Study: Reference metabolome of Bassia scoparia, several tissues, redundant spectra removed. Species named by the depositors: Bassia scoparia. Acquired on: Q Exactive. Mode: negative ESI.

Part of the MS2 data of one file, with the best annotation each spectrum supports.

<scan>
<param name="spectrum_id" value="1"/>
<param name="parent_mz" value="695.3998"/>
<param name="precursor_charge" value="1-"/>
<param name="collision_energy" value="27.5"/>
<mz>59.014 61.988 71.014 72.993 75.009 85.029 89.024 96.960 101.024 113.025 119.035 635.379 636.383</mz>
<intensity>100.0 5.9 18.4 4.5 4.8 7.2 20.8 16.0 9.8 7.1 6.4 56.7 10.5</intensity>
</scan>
Composition C37H59O12-; not identified further.
Peaks: m/z 59.014 C2H3O2- | m/z 71.014 C3H3O2- | m/z 72.993 C2HO3- | m/z 75.009 C2H3O3- | m/z 85.029 C4H5O2- | m/z 89.024 C3H5O3- | m/z 101.024 C4H5O3- | m/z 113.025 C5H5O3- | m/z 119.035 C4H7O4-

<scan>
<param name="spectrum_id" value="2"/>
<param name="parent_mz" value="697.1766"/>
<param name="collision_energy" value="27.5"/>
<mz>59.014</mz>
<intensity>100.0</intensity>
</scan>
Unknown.

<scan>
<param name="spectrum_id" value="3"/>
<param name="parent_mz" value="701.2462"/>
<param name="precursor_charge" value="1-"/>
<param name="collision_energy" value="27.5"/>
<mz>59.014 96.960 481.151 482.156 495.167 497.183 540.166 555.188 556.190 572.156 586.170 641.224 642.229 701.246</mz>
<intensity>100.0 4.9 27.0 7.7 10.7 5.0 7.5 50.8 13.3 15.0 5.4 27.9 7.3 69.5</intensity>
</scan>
Precursor ion composition C34H39F2N4O8S-; no structure assigned.
Peaks: m/z 59.014 C2H3O2- | m/z 96.960 HO4S- | m/z 641.224 C32H36FN3O8S-• | m/z 701.246 C34H39F2N4O8S- (precursor)

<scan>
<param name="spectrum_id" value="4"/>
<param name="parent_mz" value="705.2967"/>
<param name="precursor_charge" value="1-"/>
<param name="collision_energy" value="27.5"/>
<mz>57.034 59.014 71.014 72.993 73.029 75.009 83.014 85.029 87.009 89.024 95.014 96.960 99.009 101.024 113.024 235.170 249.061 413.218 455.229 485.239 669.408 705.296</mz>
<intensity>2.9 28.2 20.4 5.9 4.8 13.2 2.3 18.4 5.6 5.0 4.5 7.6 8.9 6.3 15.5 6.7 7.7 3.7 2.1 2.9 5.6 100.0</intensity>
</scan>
Tentative composition C32H49O17-.
Peaks: m/z 57.034 C3H5O- | m/z 59.014 C2H3O2- | m/z 71.014 C3H3O2- | m/z 72.993 C2HO3- | m/z 73.029 C3H5O2- | m/z 75.009 C2H3O3- | m/z 83.014 C4H3O2- | m/z 85.029 C4H5O2- | m/z 87.009 C3H3O3- | m/z 89.024 C3H5O3- | m/z 95.014 C5H3O2- | m/z 99.009 C4H3O3- | m/z 101.024 C4H5O3- | m/z 113.024 C5H5O3- | m/z 235.170 C15H23O2- | m/z 249.061 C9H13O8- | m/z 413.218 C21H33O8- | m/z 455.229 C23H35O9- | m/z 485.239 C24H37O10- | m/z 705.296 C32H49O17- (precursor)

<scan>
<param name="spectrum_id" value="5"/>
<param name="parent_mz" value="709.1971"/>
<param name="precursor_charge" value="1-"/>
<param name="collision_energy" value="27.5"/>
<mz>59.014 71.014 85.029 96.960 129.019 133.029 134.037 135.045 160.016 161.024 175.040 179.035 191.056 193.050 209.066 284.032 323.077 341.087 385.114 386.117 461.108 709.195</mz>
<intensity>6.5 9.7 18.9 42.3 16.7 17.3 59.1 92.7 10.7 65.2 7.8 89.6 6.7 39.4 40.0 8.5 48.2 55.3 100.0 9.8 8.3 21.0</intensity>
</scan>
Composition C32H37O18-; not identified further. Likely class: Organooxygen compounds.
Peaks: m/z 59.014 C2H3O2- | m/z 71.014 C3H3O2- | m/z 85.029 C4H5O2- | m/z 129.019 C5H5O4- | m/z 133.029 C8H5O2- | m/z 134.037 C8H6O2-• | m/z 135.045 C8H7O2- | m/z 161.024 C9H5O3- | m/z 175.040 C10H7O3- | m/z 179.035 C9H7O4- | m/z 191.056 C7H11O6- | m/z 193.050 C10H9O4- | m/z 209.066 C7H13O7- | m/z 385.114 C17H21O10- | m/z 709.195 C32H37O18- (precursor)

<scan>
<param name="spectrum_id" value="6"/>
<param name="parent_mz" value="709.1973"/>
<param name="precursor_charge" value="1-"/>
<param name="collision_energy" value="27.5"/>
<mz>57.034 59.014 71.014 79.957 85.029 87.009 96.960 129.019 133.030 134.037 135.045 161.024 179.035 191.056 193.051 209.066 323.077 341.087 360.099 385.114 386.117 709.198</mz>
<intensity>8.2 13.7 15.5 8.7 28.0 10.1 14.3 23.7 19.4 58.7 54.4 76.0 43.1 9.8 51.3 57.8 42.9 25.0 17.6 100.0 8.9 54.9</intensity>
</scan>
Composition C32H37O18-; not identified further. Likely class: Organooxygen compounds.
Peaks: m/z 57.034 C3H5O- | m/z 59.014 C2H3O2- | m/z 71.014 C3H3O2- | m/z 85.029 C4H5O2- | m/z 87.009 C3H3O3- | m/z 129.019 C5H5O4- | m/z 133.030 C8H5O2- | m/z 134.037 C8H6O2-• | m/z 135.045 C8H7O2- | m/z 161.024 C9H5O3- | m/z 179.035 C9H7O4- | m/z 191.056 C7H11O6- | m/z 193.051 C10H9O4- | m/z 209.066 C7H13O7- | m/z 323.077 C15H15O8- | m/z 385.114 C17H21O10- | m/z 709.198 C32H37O18- (precursor)

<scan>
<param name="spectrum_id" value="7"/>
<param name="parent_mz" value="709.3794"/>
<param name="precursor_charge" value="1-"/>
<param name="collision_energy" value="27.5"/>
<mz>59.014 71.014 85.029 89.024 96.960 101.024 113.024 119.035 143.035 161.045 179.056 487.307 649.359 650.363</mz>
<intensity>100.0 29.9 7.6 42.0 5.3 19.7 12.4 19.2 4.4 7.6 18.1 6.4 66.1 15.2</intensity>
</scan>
Tentative composition C37H57O13-.
Peaks: m/z 59.014 C2H3O2- | m/z 71.014 C3H3O2- | m/z 85.029 C4H5O2- | m/z 89.024 C3H5O3- | m/z 101.024 C4H5O3- | m/z 113.024 C5H5O3- | m/z 119.035 C4H7O4- | m/z 143.035 C6H7O4- | m/z 161.045 C6H9O5- | m/z 179.056 C6H11O6- | m/z 487.307 C29H43O6- | m/z 649.359 C35H53O11- (C2H4O2 lost)

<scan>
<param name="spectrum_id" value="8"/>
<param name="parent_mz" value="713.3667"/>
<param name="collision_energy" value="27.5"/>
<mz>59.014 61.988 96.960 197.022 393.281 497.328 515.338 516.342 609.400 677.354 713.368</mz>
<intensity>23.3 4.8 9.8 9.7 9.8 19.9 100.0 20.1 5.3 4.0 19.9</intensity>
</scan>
Not annotated.

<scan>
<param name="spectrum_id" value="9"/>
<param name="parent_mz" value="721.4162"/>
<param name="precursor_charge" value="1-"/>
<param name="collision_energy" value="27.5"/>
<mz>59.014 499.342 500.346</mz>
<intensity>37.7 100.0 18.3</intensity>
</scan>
Composition C39H61O12-; not identified further. Likely class: Prenol lipids.
Peaks: m/z 59.014 C2H3O2- | m/z 499.342 C31H47O5-

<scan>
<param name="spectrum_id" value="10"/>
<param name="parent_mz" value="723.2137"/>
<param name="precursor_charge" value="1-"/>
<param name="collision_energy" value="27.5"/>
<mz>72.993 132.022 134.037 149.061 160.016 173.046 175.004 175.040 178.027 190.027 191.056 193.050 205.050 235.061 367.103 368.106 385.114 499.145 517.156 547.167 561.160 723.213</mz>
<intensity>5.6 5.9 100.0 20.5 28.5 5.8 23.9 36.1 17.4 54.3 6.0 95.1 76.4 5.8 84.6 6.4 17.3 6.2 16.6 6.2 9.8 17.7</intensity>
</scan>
C33H39O18-; most likely C33H40O18 as [M-H]-. No structure assigned. Likely class: Cinnamic acids and derivatives.
Peaks: m/z 72.993 C2HO3- | m/z 134.037 C8H6O2-• | m/z 149.061 C9H9O2- | m/z 173.046 C7H9O5- | m/z 175.040 C10H7O3- | m/z 178.027 C9H6O4-• | m/z 190.027 C10H6O4-• | m/z 191.056 C7H11O6- | m/z 193.050 C10H9O4- | m/z 205.050 C11H9O4- | m/z 235.061 C12H11O5- | m/z 385.114 C17H21O10- | m/z 517.156 C22H29O14- | m/z 547.167 C23H31O15- | m/z 723.213 C33H39O18- (precursor)

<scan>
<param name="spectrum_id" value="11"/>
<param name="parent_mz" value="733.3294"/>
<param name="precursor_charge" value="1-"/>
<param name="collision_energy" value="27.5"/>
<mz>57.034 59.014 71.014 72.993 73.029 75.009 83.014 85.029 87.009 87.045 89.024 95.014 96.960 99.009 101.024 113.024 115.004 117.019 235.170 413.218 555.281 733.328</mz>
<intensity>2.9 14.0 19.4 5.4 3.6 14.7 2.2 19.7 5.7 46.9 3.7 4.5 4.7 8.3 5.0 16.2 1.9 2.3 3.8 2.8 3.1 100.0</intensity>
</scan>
Tentative composition C34H53O17-.
Peaks: m/z 57.034 C3H5O- | m/z 59.014 C2H3O2- | m/z 71.014 C3H3O2- | m/z 72.993 C2HO3- | m/z 73.029 C3H5O2- | m/z 75.009 C2H3O3- | m/z 83.014 C4H3O2- | m/z 85.029 C4H5O2- | m/z 87.009 C3H3O3- | m/z 87.045 C4H7O2- | m/z 89.024 C3H5O3- | m/z 95.014 C5H3O2- | m/z 99.009 C4H3O3- | m/z 101.024 C4H5O3- | m/z 113.024 C5H5O3- | m/z 115.004 C4H3O4- | m/z 117.019 C4H5O4- | m/z 235.170 C15H23O2- | m/z 413.218 C21H33O8- | m/z 555.281 C28H43O11- | m/z 733.328 C34H53O17- (precursor)

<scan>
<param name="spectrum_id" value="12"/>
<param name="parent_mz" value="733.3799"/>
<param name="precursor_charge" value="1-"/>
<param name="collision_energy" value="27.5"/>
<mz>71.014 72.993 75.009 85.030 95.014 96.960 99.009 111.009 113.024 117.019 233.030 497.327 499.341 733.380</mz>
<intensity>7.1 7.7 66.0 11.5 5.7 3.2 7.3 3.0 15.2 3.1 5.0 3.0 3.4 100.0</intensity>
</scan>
Level 3: related to the [M+HCOO]- ion of Monoglucuronylglycyrrhetinic acid, CC1(C(=O)O)CCC2(C)CCC3(C)C(=CC(=O)C4C5(C)CCC(OC6OC(C(=O)O)C(O)C(O)C6O)C(C)(C)C5CCC43C)C2C1, with +C2H2O (+42.0106 Da). So [M+HCOO]- of C38H56O11. Treat the relationship as a lead only.
Peaks: m/z 71.014 C3H3O2- | m/z 72.993 C2HO3- | m/z 75.009 C2H3O3- | m/z 85.030 C4H5O2- | m/z 95.014 C5H3O2- | m/z 99.009 C4H3O3- | m/z 113.024 C5H5O3- | m/z 117.019 C4H5O4- | m/z 733.380 C39H57O13- (precursor)
